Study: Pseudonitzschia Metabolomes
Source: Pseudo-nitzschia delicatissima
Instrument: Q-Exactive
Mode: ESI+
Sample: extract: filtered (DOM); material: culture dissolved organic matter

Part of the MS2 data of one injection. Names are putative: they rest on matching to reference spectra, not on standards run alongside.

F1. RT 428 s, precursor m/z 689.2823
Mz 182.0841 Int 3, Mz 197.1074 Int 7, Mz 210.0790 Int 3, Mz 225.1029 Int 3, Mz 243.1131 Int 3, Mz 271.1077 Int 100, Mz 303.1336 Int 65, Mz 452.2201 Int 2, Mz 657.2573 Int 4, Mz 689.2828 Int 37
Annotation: Unassigned.

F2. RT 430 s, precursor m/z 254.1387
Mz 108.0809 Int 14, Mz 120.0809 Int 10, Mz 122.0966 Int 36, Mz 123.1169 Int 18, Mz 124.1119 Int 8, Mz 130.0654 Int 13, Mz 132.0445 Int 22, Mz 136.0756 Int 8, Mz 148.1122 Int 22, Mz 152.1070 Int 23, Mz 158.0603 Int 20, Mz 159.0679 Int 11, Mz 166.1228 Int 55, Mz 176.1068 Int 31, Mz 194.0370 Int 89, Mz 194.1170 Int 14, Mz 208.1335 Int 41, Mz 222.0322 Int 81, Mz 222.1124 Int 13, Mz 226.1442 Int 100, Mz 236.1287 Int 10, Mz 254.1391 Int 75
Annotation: Composition C13H20NO4+; not identified further.

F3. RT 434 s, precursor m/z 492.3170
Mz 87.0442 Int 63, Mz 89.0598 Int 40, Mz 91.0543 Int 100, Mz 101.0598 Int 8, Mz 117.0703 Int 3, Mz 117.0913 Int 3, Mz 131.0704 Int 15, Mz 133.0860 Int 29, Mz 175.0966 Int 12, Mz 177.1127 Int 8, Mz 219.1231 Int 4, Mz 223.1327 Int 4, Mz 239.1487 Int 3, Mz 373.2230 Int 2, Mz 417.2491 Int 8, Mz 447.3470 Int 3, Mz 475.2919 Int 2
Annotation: C24H46NO9+; most likely C24H42O9 as [M+NH4]+. No structure assigned.

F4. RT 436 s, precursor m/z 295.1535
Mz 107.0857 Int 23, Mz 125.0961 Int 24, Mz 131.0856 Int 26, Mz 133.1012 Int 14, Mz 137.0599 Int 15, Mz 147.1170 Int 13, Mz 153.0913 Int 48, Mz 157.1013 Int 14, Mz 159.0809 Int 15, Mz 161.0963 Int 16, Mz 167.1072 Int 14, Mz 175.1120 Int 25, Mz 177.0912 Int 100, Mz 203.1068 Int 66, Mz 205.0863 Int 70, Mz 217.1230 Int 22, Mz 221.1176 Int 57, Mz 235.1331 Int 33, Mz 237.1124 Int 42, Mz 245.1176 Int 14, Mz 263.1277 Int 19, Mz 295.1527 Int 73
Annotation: Composition C16H23O5+; not identified further.

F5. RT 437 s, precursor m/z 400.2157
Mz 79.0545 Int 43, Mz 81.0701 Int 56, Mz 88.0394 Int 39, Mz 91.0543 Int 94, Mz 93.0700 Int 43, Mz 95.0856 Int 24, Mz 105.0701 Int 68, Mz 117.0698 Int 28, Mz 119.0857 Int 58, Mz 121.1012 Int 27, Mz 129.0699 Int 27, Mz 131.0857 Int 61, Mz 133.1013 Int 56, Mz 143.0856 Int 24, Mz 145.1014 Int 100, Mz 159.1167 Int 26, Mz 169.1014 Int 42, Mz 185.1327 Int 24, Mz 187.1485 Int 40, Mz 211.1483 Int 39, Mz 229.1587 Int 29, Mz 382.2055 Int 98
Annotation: Composition C20H34NO5S+; not identified further.

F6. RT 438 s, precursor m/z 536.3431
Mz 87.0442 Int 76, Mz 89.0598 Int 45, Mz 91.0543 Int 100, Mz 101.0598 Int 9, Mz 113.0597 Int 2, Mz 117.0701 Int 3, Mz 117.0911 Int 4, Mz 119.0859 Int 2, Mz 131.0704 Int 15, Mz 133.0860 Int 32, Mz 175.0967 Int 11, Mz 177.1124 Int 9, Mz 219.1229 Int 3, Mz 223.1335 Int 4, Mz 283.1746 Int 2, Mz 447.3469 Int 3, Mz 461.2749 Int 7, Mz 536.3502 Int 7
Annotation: C26H50NO10+; most likely C26H46O10 as [M+NH4]+. No structure assigned.
Possible structures for C26H46O10 [M+NH4]+ (probability): OCCOCCOCCOCCOCCOCCOCCOCCOCCCOCc1ccccc1, p=0.21; OCCOCCOCCOCCOCCOCCOCCOCCOCCOCCc1ccccc1, p=0.05; COCCOCCOCCOCCOCCOCCOCCOCCOCCOCc1ccccc1, p=0.03; something else, p=0.71

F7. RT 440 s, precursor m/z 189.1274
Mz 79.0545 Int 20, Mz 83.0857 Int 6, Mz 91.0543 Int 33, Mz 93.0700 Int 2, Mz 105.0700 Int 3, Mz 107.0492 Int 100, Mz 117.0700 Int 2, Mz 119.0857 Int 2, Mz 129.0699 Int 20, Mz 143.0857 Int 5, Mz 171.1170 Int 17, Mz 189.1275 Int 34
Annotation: [M+H]+, C13H16O, O=C(c1ccccc1)C1CCCCC1, Cyclohexylphenylketone [level 2]

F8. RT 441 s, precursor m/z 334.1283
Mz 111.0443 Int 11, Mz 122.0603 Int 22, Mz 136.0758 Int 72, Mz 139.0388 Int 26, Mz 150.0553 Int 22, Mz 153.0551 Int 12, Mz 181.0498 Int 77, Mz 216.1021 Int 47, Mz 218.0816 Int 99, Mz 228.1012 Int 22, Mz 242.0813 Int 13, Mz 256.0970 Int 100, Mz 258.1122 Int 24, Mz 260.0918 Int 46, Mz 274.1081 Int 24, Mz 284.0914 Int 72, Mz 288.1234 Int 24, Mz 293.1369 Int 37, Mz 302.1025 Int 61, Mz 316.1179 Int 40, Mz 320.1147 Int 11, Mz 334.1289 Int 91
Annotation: C17H20NO6+; most likely C17H19NO6 as [M+H]+. No structure assigned.

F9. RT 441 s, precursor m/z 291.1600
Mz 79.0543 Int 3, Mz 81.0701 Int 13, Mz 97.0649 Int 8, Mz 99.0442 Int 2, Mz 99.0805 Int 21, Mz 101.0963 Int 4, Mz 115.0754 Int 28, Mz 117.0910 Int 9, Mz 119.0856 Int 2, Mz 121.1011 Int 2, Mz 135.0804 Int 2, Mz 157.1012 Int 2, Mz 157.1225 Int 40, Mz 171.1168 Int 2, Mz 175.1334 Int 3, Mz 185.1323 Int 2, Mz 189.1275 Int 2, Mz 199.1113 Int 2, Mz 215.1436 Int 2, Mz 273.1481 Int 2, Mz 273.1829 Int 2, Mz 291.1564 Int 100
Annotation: Unassigned.

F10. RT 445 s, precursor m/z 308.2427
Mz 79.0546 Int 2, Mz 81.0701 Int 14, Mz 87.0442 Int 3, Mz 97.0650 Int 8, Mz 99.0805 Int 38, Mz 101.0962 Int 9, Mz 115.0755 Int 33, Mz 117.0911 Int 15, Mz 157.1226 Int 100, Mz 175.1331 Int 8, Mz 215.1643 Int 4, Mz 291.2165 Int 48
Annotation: C15H34NO5+; most likely C15H30O5 as [M+NH4]+. No structure assigned.

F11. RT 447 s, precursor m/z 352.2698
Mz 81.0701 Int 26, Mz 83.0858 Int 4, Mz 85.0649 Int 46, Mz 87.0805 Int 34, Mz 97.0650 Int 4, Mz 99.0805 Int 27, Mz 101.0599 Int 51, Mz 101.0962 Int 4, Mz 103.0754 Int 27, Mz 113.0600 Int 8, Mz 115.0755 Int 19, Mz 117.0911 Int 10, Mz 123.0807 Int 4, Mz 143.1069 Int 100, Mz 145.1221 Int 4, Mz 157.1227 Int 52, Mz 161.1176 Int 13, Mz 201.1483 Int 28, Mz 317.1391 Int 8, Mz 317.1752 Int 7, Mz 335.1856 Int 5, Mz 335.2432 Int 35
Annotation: C17H38NO6+; most likely C17H34O6 as [M+NH4]+. No structure assigned.

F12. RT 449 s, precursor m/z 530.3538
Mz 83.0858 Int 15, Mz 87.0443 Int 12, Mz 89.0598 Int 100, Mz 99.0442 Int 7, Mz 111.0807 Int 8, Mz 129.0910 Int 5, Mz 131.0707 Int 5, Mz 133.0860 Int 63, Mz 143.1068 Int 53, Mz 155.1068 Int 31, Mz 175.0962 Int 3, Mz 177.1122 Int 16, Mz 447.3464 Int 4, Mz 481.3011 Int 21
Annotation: C24H52NO11+; most likely C24H48O11 as [M+NH4]+. No structure assigned.

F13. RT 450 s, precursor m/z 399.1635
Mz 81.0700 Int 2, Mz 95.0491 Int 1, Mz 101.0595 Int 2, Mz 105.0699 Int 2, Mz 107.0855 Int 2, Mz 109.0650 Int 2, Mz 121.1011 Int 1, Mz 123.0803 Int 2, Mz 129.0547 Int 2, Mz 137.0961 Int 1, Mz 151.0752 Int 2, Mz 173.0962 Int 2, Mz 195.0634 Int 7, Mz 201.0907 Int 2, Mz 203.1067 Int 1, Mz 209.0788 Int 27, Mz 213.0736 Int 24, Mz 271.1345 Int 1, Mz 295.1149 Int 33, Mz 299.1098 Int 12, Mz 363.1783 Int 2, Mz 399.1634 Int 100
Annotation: C17H28NaO9+; most likely C17H28O9 as [M+Na]+. No structure assigned. Likely class: Carboxylic acids and derivatives.
Possible structures for C17H28O9 [M+Na]+ (probability): COC(=O)CC(C)OC(=O)CC(C)OC(=O)CC(C)OC(=O)CC(C)O (in silico), p=0.15; something else, p=0.85

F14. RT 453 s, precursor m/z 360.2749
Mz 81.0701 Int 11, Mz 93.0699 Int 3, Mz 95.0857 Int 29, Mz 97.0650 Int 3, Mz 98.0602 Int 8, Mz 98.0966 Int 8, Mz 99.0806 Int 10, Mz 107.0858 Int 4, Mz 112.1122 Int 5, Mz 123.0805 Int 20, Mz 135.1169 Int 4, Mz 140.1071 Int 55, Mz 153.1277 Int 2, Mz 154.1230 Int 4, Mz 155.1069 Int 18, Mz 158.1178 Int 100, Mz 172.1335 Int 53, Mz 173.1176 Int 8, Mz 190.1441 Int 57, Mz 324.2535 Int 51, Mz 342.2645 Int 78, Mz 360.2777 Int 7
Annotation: C19H38NO5+; most likely C19H37NO5 as [M+H]+. No structure assigned.

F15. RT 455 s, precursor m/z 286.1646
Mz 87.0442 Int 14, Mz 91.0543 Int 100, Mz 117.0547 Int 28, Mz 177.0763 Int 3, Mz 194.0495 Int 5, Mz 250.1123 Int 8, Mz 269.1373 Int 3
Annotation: Composition C14H24NO5+; not identified further.

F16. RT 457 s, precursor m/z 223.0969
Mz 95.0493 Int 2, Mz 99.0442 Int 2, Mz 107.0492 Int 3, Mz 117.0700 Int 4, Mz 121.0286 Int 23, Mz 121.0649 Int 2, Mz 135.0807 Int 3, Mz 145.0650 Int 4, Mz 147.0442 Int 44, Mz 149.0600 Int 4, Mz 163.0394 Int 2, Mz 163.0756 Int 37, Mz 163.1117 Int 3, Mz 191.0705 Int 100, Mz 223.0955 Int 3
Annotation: Composition C12H15O4+; not identified further.

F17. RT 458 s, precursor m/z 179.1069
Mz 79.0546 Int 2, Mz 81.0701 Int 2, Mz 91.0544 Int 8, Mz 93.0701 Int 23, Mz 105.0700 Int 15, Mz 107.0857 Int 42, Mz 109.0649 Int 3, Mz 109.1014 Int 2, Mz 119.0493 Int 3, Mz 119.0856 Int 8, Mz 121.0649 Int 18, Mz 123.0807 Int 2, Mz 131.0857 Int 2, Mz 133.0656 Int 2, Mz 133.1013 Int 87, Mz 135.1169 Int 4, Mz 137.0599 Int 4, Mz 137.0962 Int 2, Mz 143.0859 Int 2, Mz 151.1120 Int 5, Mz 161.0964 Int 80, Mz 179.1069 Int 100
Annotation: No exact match. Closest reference: Loliolide, CC1(C)CC(O)CC2(C)OC(=O)C=C12 ([M+H]+ 197.1172), shifted by -18.0106 (-H2O). That gives C11H15O2+. Likely change: water lost: an anhydro form, or an in-source dehydration ion of the same compound. The formula is firmer than the structure.

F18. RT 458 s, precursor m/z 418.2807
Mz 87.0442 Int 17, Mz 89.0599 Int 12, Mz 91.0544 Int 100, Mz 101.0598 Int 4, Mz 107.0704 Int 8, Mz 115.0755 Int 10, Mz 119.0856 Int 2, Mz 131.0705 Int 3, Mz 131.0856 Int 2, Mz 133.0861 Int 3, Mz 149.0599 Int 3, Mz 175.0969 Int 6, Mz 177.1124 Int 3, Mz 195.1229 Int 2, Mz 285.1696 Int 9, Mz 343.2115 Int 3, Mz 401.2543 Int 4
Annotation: C21H40NO7+; most likely C21H36O7 as [M+NH4]+. No structure assigned.

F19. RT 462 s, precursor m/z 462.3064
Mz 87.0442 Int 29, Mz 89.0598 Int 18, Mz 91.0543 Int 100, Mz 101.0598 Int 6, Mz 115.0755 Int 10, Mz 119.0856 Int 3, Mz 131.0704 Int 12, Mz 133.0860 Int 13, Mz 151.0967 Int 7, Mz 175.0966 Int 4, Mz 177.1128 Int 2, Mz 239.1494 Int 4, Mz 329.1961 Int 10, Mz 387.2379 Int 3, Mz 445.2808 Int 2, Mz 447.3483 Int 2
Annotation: C23H44NO8+; most likely C23H40O8 as [M+NH4]+. No structure assigned.

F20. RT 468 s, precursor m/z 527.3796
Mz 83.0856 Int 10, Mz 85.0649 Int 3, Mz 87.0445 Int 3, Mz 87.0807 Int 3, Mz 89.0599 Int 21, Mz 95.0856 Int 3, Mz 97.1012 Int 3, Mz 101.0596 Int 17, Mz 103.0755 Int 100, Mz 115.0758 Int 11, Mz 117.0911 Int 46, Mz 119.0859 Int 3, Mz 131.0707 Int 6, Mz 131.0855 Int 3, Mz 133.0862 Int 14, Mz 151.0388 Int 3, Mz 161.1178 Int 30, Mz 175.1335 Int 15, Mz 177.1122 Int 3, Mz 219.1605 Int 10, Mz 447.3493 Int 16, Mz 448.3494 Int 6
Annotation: C26H55O10+; most likely C26H54O10 as [M+H]+. No structure assigned.
Possible structures for C26H54O10 [M+H]+ (probability): CCOCC(O)COC(C)COC(C)COC(C)COC(C)COC(C)COC(C)COC(C)CO, p=0.15; CC(O)COC(C)COC(C)COC(C)COC(C)COC(C)COC(C)COC(C)COCCO (in silico), p=0.09; CC(CO)OCC(C)OCC(C)OCC(C)OCC(C)OCC(C)OCC(C)OCC(C)OCCO (in silico), p=0.05; something else, p=0.71

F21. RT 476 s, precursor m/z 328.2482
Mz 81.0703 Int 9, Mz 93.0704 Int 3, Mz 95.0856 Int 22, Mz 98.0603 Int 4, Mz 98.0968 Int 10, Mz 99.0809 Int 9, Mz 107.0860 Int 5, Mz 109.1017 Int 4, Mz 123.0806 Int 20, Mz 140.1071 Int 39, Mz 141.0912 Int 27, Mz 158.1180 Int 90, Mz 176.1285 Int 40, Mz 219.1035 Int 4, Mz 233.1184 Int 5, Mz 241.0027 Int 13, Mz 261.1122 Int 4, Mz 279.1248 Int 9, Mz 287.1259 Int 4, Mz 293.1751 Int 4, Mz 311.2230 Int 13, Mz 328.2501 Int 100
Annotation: Composition C18H34NO4+; not identified further.

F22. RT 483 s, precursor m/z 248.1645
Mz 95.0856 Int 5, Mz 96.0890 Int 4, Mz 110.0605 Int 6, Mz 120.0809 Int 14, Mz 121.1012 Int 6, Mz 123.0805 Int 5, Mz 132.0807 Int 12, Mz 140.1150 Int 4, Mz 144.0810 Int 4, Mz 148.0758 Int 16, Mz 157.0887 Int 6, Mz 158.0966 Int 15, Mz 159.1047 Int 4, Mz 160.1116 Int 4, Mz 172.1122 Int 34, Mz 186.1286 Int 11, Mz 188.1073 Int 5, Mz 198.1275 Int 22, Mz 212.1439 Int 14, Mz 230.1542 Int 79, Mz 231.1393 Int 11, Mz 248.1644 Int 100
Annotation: Composition C15H22NO2+; not identified further.

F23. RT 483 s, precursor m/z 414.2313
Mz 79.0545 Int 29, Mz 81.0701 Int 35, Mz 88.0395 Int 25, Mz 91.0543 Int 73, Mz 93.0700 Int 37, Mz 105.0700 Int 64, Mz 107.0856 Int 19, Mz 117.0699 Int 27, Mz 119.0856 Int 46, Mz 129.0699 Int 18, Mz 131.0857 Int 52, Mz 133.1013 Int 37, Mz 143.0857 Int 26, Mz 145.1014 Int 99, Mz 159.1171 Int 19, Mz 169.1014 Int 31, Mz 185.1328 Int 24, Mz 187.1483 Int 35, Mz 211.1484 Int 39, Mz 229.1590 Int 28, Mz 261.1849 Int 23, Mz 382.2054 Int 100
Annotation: C21H36NO5S+; most likely C21H35NO5S as [M+H]+. No structure assigned.

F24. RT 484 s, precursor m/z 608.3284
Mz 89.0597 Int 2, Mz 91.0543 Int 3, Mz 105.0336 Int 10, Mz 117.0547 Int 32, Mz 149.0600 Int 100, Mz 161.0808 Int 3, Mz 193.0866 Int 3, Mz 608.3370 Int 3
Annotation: C28H50NO13+; most likely C28H46O13 as [M+NH4]+. No structure assigned. Likely class: Benzene and substituted derivatives.
Possible structures for C28H46O13 [M+NH4]+ (probability): COC(=O)COCCOCCOCCOCCOCCOCCOCCOCCOCCOC(=O)c1ccccc1, p=0.45; O=C(O)CCOCCOCCOCCOCCOCCOCCOCCOCCOCCOC(=O)c1ccccc1, p=0.07; COC(=O)COCCOCCOCCOCCOCCOCCOCCOCCOCCOc1ccc(C=O)cc1, p=0.04; something else, p=0.44

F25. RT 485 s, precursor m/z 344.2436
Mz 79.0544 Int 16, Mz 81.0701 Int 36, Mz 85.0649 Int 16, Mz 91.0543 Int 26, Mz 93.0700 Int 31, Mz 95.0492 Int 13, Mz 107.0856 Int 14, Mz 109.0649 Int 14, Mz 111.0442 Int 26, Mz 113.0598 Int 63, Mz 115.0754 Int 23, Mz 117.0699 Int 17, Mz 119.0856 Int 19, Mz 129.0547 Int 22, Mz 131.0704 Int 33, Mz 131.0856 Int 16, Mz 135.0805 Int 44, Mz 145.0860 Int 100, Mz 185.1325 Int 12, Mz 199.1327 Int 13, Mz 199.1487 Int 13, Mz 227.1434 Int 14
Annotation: C18H34NO5+; most likely C18H30O5 as [M+NH4]+. No structure assigned.
